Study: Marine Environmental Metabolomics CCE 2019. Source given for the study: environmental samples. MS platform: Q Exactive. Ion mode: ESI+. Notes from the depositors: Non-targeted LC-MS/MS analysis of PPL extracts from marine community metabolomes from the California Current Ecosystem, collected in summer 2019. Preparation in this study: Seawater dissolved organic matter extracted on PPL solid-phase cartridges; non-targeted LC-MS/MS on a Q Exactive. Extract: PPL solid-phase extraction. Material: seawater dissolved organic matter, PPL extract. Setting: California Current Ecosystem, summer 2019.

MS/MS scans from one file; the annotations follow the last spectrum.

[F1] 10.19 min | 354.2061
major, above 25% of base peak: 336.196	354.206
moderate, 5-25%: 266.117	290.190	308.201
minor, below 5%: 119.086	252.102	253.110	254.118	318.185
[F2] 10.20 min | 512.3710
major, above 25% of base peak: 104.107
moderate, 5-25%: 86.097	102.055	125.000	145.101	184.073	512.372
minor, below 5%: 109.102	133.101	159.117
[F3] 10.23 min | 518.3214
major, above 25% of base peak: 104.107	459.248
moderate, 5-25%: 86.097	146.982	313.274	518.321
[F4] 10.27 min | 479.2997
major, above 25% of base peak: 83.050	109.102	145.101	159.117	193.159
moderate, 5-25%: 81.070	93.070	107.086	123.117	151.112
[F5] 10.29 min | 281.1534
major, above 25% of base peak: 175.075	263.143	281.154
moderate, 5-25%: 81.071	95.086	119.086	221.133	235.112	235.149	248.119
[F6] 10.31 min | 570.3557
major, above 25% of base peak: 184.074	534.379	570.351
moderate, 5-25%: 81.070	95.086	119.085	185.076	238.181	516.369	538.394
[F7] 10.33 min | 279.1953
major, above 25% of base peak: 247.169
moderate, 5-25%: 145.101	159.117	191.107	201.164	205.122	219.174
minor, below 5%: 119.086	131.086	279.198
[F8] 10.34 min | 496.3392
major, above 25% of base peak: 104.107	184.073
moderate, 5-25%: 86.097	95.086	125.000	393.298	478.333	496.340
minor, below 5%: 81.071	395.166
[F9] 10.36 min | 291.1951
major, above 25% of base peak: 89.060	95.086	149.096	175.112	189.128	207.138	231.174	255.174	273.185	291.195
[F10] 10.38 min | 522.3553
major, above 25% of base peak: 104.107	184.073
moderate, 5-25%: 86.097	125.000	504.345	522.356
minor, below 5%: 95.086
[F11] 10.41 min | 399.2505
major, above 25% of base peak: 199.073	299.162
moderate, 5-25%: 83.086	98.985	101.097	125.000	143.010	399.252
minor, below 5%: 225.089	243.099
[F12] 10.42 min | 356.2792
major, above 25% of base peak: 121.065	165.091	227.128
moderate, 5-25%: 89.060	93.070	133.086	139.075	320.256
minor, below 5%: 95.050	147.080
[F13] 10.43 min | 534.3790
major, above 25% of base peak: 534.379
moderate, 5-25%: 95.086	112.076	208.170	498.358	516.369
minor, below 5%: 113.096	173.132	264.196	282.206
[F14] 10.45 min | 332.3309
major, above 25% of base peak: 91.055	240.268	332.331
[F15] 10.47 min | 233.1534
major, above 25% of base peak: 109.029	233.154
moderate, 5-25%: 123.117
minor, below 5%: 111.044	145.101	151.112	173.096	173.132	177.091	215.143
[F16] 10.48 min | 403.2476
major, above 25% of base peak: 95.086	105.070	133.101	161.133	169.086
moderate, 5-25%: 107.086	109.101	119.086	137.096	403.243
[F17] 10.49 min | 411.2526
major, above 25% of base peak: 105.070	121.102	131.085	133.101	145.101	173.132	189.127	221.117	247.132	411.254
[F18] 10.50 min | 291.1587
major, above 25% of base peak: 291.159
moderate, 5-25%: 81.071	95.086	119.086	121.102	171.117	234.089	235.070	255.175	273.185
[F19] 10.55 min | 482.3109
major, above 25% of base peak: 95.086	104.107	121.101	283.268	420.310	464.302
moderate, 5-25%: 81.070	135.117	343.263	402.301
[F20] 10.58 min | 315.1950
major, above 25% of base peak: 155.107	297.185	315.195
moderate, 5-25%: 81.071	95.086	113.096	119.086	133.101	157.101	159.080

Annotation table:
F1 (354.2061): The ion is C22H28NO3+. (p = 1.00).
Assigned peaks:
119.086: C9H11+
252.102: C16H14NO2+
254.118: C16H16NO2+
318.185: C22H24NO+ loss of 2 H2O
336.196: C22H26NO2+ loss of H2O
354.206: C22H28NO3+ (precursor)
F2 (512.3710): Ion C25H55NO7P+, likely [M+H]+ of C25H54NO7P; structure open. Class: Glycerophospholipids.
Assigned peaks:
86.097: C5H12N+
102.055: C4H8NO2+
104.107: C5H14NO+
109.102: C8H13+
125.000: C2H6O4P+
184.073: C5H15NO4P+
512.372: C25H55NO7P+ (precursor)
Ranked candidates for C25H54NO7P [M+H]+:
1-O-(2-methoxyhexadecyl)-glycerol-3-phosphocholine, CCCCCCCCCCCCCCC(COCC(O)COP(=O)([O-])OCC[N+](C)(C)C)OC (0.24)
not listed (0.76)
F3 (518.3214): [M+Na]+ of LPC 16:0, C24H50NO7P; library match, given at the level the spectrum supports. Class: lysophosphatidylcholine.
Assigned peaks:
86.097: C5H12N+
104.107: C5H14NO+
146.982: C2H5NaO4P+
459.248: C21H41NaO7P+ loss of C3H9N
518.321: C24H50NNaO7P+ (precursor)
F4 (479.2997): The ion is C27H43O7+. (p = 1.00).
Assigned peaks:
81.070: C6H9+
83.050: C5H7O+
93.070: C7H9+
107.086: C8H11+
109.102: C8H13+
123.117: C9H15+
151.112: C10H15O+
193.159: C13H21O+
F5 (281.1534): The ion is C19H21O2+. (p = 1.00).
Assigned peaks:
81.071: C6H9+
95.086: C7H11+
119.086: C9H11+
175.075: C11H11O2+
221.133: C17H17+ loss of C2H4O2
235.112: C17H15O+ loss of C2H6O
235.149: C18H19+ loss of CH2O2
263.143: C19H19O+ loss of H2O
281.154: C19H21O2+ (precursor)
F6 (570.3557): [M+H]+ of LPC 22:5, C30H52NO7P (rule-based lipid annotation).
Assigned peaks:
81.070: C6H9+
95.086: C7H11+
119.085: C9H11+
184.074: C5H15NO4P+
238.181: C14H24NO2+
570.351: C30H53NO7P+ (precursor)
F7 (279.1953): The ion is C17H27O3+. (p = 1.00).
Assigned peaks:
191.107: C12H15O2+ loss of C5H12O
201.164: C15H21+ loss of C2H6O3
205.122: C13H17O2+ loss of C4H10O
219.174: C15H23O+ loss of C2H4O2
247.169: C16H23O2+ loss of CH4O
279.198: C17H27O3+ (precursor)
F8 (496.3392): LPC 16:0, C24H50NO7P, [M+H]+; lysophosphatidylcholine by its class-specific fragments.
Assigned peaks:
81.071: C6H9+
86.097: C5H12N+
95.086: C7H11+
104.107: C5H14NO+
125.000: C2H6O4P+
184.073: C5H15NO4P+
496.340: C24H51NO7P+ (precursor)
F9 (291.1951): The ion is C18H27O3+.
Assigned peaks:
95.086: C7H11+
149.096: C10H13O+
175.112: C12H15O+
189.128: C13H17O+
207.138: C13H19O2+ loss of C5H8O
231.174: C16H23O+ loss of C2H4O2
255.174: C18H23O+ loss of 2 H2O
273.185: C18H25O2+ loss of H2O
291.195: C18H27O3+ (precursor)
F10 (522.3553): Fragments are those of a lysophosphatidylcholine. Mass fits LPC 18:1, C26H52NO7P, as [M+H]+.
Assigned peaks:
86.097: C5H12N+
104.107: C5H14NO+
125.000: C2H6O4P+
184.073: C5H15NO4P+
522.356: C26H53NO7P+ (precursor)
F11 (399.2505): Neutral formula C18H39O7P ([M+H]+); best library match Tri(butoxyethyl)phosphate, SMILES CCCCOCCOP(=O)(OCCOCCCC)OCCOCCCC. Class: Organic phosphoric acids and derivatives.
Assigned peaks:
83.086: C6H11+
98.985: H4O4P+
101.097: C6H13O+ (*CCOCCCC)
125.000: C2H6O4P+
143.010: C2H8O5P+
199.073: C6H16O5P+
225.089: C8H18O5P+
243.099: C8H20O6P+
299.162: C12H28O6P+ (*OP(=O)(OCCOCCCC)OCCOCCCC)
399.252: C18H40O7P+ (precursor)
F12 (356.2792): The ion is C20H38NO4+. Class: Benzene and substituted derivatives.
Assigned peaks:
93.070: C7H9+
95.050: C6H7O+
121.065: C8H9O+
139.075: C8H11O2+
165.091: C10H13O2+
227.128: C12H19O4+
F13 (534.3790): The ion is C31H52NO6+. (p = 0.97).
Assigned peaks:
95.086: C7H11+
112.076: C6H10NO+
113.096: C7H13O+
173.132: C13H17+
208.170: C13H22NO+
264.196: C16H26NO2+
282.206: C16H28NO3+
498.358: C31H48NO4+ loss of 2 H2O
516.369: C31H50NO5+ loss of H2O
534.379: C31H52NO6+ (precursor)
F14 (332.3309): [M]+ of C23H42N: Benzyl-dimethyl-tetradecylammonium, CCCCCCCCCCCCCC[N+](C)(C)Cc1ccccc1, or an isomer much like it. Class: Benzene and substituted derivatives. (p = 0.99).
Assigned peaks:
91.055: C7H7+
240.268: C16H34N+ loss of C7H8
332.331: C23H42N+ (precursor)
Ranked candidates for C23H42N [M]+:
Benzyl-dimethyl-tetradecylammonium, CCCCCCCCCCCCCC[N+](C)(C)Cc1ccccc1 (0.99)
not listed (0.01)
F15 (233.1534): The ion is C15H21O2+.
Assigned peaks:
109.029: C6H5O2+
111.044: C6H7O2+
123.117: C9H15+
233.154: C15H21O2+ (precursor)
F16 (403.2476): The ion is C24H35O5+.
Assigned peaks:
95.086: C7H11+
105.070: C8H9+
107.086: C8H11+
109.101: C8H13+
119.086: C9H11+
137.096: C9H13O+
161.133: C12H17+
169.086: C9H13O3+
F17 (411.2526): The ion is C26H35O4+. (p = 0.94).
Assigned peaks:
105.070: C8H9+
121.102: C9H13+
131.085: C10H11+
173.132: C13H17+
189.127: C13H17O+
411.254: C26H35O4+ (precursor)
F18 (291.1587): Ion C17H23O4+, likely [M+H]+ of C17H22O4; structure open.
Assigned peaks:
81.071: C6H9+
95.086: C7H11+
119.086: C9H11+
121.102: C9H13+
171.117: C13H15+
234.089: C13H14O4+•
291.159: C17H23O4+ (precursor)
F19 (482.3109): Ion formula probably C26H44NO7+.
Assigned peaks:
81.070: C6H9+
95.086: C7H11+
104.107: C5H14NO+
121.101: C9H13+
135.117: C10H15+
402.301: C25H40NO3+ loss of CH4O4
464.302: C26H42NO6+ loss of H2O
F20 (315.1950): The ion is C20H27O3+.
Assigned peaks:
81.071: C6H9+
95.086: C7H11+
113.096: C7H13O+
119.086: C9H11+
155.107: C9H15O2+
159.080: C11H11O+
297.185: C20H25O2+ loss of H2O
315.195: C20H27O3+ (precursor)
